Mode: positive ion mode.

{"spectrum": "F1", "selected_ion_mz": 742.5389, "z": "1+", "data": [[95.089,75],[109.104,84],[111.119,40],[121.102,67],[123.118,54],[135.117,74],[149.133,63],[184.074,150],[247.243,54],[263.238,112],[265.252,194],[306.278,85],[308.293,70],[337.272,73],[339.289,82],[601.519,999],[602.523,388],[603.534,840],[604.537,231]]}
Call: The ion is C41H77NO8P+. Class: Glycerophospholipids. Confidence 0.99. Retention 8.2 min.
Fragment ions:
- 121.102: C9H13+
- 123.118: C9H15+
- 135.117: C10H15+
- 149.133: C11H17+
- 184.074: C5H15NO4P+
- 247.243: C18H31+
- 263.238: C18H31O+
- 339.289: C21H39O3+
- 601.519: C39H69O4+
- 603.534: C39H71O4+

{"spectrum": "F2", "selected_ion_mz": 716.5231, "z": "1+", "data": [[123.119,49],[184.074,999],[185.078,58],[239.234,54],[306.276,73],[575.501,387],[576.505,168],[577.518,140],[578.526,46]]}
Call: The ion is C39H75NO8P+. Class: Glycerophospholipids. Confidence 1.00. Retention 8.3 min.
Fragment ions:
- 184.074: C5H15NO4P+

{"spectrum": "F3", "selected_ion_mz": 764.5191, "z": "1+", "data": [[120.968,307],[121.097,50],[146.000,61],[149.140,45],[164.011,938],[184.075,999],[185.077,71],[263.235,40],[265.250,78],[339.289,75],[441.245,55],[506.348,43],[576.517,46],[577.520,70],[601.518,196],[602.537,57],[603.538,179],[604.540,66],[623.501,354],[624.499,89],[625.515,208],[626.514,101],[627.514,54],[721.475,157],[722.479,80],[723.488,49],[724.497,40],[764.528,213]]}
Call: The ion is C41H76NNaO8P+. Class: Glycerophospholipids. Confidence 0.98. Retention 8.4 min.
Fragment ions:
- 146.000: C2H6NNaO3P+
- 263.235: C16H32NaO+
- 265.250: C16H34NaO+
- 339.289: C19H40NaO3+
- 441.245: C23H38O6P+
- 623.501: C39H68NaO4+
- 722.479: C38H70NNaO8P+
- 764.528: precursor

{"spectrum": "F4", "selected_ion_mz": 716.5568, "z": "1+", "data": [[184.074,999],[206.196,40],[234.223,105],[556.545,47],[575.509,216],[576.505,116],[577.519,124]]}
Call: [M+H]+ of PC O-32:2, C40H78NO7P (rule-based lipid annotation). Only the total of carbons and double bonds is known. Retention 8.7 min.
Fragment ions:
- 184.074: C5H15NO4P+
- 234.223: C16H28N+
- 575.509: C37H67O4+
- 577.519: C37H69O4+

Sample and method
Instrument: maXis
Run type: blank
Study: Trachymyrmex septentrionalis fungus garden - time-course colonization with JKS1884
Repository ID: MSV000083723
